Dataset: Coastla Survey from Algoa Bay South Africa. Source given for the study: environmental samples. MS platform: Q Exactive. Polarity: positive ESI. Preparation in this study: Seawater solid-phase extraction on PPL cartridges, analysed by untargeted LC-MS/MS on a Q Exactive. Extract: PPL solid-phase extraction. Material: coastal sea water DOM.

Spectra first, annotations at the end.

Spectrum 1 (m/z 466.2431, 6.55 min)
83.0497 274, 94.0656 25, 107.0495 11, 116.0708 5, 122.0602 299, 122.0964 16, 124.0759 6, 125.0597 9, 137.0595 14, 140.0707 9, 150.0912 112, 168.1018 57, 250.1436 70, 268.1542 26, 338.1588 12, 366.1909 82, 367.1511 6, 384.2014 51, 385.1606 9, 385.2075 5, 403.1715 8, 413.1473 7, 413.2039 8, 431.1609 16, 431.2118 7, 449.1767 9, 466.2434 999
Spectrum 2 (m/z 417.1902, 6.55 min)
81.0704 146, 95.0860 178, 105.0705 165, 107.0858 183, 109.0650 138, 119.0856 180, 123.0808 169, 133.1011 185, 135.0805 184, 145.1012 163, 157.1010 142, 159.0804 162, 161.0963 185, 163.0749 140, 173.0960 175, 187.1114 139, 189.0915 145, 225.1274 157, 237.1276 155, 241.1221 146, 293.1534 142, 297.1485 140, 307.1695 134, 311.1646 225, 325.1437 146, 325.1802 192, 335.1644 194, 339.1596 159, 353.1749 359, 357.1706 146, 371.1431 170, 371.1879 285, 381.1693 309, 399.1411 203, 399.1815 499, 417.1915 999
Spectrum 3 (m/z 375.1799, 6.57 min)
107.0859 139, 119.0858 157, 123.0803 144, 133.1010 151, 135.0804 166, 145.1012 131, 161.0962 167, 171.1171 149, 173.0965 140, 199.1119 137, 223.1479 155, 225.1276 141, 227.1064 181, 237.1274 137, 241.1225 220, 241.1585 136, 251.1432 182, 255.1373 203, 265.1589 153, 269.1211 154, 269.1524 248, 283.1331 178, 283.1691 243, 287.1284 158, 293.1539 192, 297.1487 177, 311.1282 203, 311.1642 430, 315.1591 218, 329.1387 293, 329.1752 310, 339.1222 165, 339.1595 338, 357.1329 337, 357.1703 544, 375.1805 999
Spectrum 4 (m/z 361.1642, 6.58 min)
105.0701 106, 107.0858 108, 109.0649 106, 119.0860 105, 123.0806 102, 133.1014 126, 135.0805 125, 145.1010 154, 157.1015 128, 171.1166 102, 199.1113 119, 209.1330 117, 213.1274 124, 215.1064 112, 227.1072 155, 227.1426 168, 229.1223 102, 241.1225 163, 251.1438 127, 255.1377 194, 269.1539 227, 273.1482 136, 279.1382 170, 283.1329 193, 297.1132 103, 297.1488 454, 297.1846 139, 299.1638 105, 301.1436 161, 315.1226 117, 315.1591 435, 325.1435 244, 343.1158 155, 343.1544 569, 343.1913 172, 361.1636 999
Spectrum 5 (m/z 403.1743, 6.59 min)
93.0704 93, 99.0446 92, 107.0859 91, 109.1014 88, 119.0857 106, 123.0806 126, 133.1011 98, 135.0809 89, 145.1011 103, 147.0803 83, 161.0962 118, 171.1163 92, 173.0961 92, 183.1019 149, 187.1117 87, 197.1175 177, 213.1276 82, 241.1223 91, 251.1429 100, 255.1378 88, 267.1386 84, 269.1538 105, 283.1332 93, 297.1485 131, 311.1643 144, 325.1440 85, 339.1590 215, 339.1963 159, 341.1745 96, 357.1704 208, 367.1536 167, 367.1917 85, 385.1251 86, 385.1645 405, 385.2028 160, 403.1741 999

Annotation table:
1 (466.2431): Composition C24H36NO8+; not identified further.
Fragment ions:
m/z 83.0497 C5H7O+
m/z 94.0656 C6H8N+
m/z 122.0602 C7H8NO+
m/z 122.0964 C8H12N+
m/z 137.0595 C8H9O2+
m/z 150.0912 C9H12NO+
m/z 168.1018 C9H14NO2+
m/z 250.1436 C14H20NO3+
m/z 268.1542 C14H22NO4+
m/z 366.1909 C19H28NO6+
m/z 384.2014 C19H30NO7+ (C5H6O lost)
m/z 466.2434 C24H36NO8+ (precursor)
2 (417.1902): Composition C23H29O7+; not identified further. Estimated probability 1.00.
Fragment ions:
m/z 81.0704 C6H9+
m/z 95.0860 C7H11+
m/z 105.0705 C8H9+
m/z 107.0858 C8H11+
m/z 109.0650 C7H9O+
m/z 119.0856 C9H11+
m/z 123.0808 C8H11O+
m/z 133.1011 C10H13+
m/z 145.1012 C11H13+
m/z 157.1010 C12H13+
m/z 159.0804 C11H11O+
m/z 161.0963 C11H13O+
m/z 163.0749 C10H11O2+
m/z 173.0960 C12H13O+
m/z 187.1114 C13H15O+
m/z 189.0915 C12H13O2+
m/z 225.1274 C16H17O+
m/z 237.1276 C17H17O+
m/z 241.1221 C16H17O2+
m/z 293.1534 C20H21O2+
m/z 297.1485 C19H21O3+
m/z 307.1695 C21H23O2+
m/z 311.1646 C20H23O3+
m/z 325.1437 C20H21O4+ (C3H8O3 lost)
m/z 325.1802 C21H25O3+ (C2H4O4 lost)
m/z 335.1644 C22H23O3+ (CH6O4 lost)
m/z 339.1596 C21H23O4+ (C2H6O3 lost)
m/z 353.1749 C22H25O4+ (CH2O2 + H2O lost)
m/z 357.1706 C21H25O5+ (C2H4O2 lost)
m/z 381.1693 C23H25O5+ (2 H2O lost)
m/z 399.1815 C23H27O6+ (H2O lost)
m/z 417.1915 C23H29O7+ (precursor)
3 (375.1799): Composition C21H27O6+; not identified further. Estimated probability 1.00.
Fragment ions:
m/z 107.0859 C8H11+
m/z 119.0858 C9H11+
m/z 123.0803 C8H11O+
m/z 133.1010 C10H13+
m/z 145.1012 C11H13+
m/z 161.0962 C11H13O+
m/z 171.1171 C13H15+
m/z 173.0965 C12H13O+
m/z 199.1119 C14H15O+
m/z 223.1479 C17H19+
m/z 225.1276 C16H17O+
m/z 227.1064 C15H15O2+
m/z 237.1274 C17H17O+
m/z 241.1225 C16H17O2+
m/z 241.1585 C17H21O+
m/z 251.1432 C18H19O+
m/z 265.1589 C19H21O+
m/z 283.1331 C18H19O3+ (C3H8O3 lost)
m/z 283.1691 C19H23O2+ (C2H4O4 lost)
m/z 287.1284 C17H19O4+ (C4H8O2 lost)
m/z 293.1539 C20H21O2+ (CH6O4 lost)
m/z 297.1487 C19H21O3+ (C2H6O3 lost)
m/z 311.1282 C19H19O4+ (C2H8O2 lost)
m/z 311.1642 C20H23O3+ (CH2O2 + H2O lost)
m/z 315.1591 C19H23O4+ (C2H4O2 lost)
m/z 329.1387 C19H21O5+ (C2H6O lost)
m/z 329.1752 C20H25O4+ (CH2O2 lost)
m/z 339.1595 C21H23O4+ (2 H2O lost)
m/z 357.1703 C21H25O5+ (H2O lost)
m/z 375.1805 C21H27O6+ (precursor)
4 (361.1642): Composition C20H25O6+; not identified further. Estimated probability 1.00.
Fragment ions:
m/z 105.0701 C8H9+
m/z 107.0858 C8H11+
m/z 109.0649 C7H9O+
m/z 119.0860 C9H11+
m/z 123.0806 C8H11O+
m/z 133.1014 C10H13+
m/z 145.1010 C11H13+
m/z 157.1015 C12H13+
m/z 171.1166 C13H15+
m/z 199.1113 C14H15O+
m/z 209.1330 C16H17+
m/z 213.1274 C15H17O+
m/z 215.1064 C14H15O2+
m/z 227.1072 C15H15O2+
m/z 227.1426 C16H19O+
m/z 229.1223 C15H17O2+
m/z 241.1225 C16H17O2+
m/z 251.1438 C18H19O+
m/z 255.1377 C17H19O2+
m/z 269.1539 C18H21O2+ (C2H4O4 lost)
m/z 273.1482 C17H21O3+ (C3H4O3 lost)
m/z 279.1382 C19H19O2+ (CH6O4 lost)
m/z 283.1329 C18H19O3+ (C2H6O3 lost)
m/z 297.1132 C18H17O4+ (C2H8O2 lost)
m/z 297.1488 C19H21O3+ (CH2O2 + H2O lost)
m/z 299.1638 C19H23O3+ (CH2O3 lost)
m/z 301.1436 C18H21O4+ (C2H4O2 lost)
m/z 315.1226 C18H19O5+ (C2H6O lost)
m/z 315.1591 C19H23O4+ (CH2O2 lost)
m/z 325.1435 C20H21O4+ (2 H2O lost)
m/z 343.1544 C20H23O5+ (H2O lost)
m/z 361.1636 C20H25O6+ (precursor)
5 (403.1743): Composition C22H27O7+; not identified further. Estimated probability 1.00.
Fragment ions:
m/z 93.0704 C7H9+
m/z 99.0446 C5H7O2+
m/z 107.0859 C8H11+
m/z 109.1014 C8H13+
m/z 119.0857 C9H11+
m/z 123.0806 C8H11O+
m/z 133.1011 C10H13+
m/z 145.1011 C11H13+
m/z 147.0803 C10H11O+
m/z 161.0962 C11H13O+
m/z 171.1163 C13H15+
m/z 173.0961 C12H13O+
m/z 183.1019 C10H15O3+
m/z 187.1117 C13H15O+
m/z 197.1175 C11H17O3+
m/z 213.1276 C15H17O+
m/z 241.1223 C16H17O2+
m/z 251.1429 C18H19O+
m/z 255.1378 C17H19O2+
m/z 267.1386 C18H19O2+
m/z 269.1538 C18H21O2+
m/z 283.1332 C18H19O3+
m/z 297.1485 C19H21O3+
m/z 311.1643 C20H23O3+ (C2H4O4 lost)
m/z 325.1440 C20H21O4+ (C2H6O3 lost)
m/z 339.1590 C21H23O4+ (CH2O2 + H2O lost)
m/z 341.1745 C21H25O4+ (CH2O3 lost)
m/z 357.1704 C21H25O5+ (CH2O2 lost)
m/z 367.1536 C22H23O5+ (2 H2O lost)
m/z 385.1645 C22H25O6+ (H2O lost)
m/z 403.1741 C22H27O7+ (precursor)
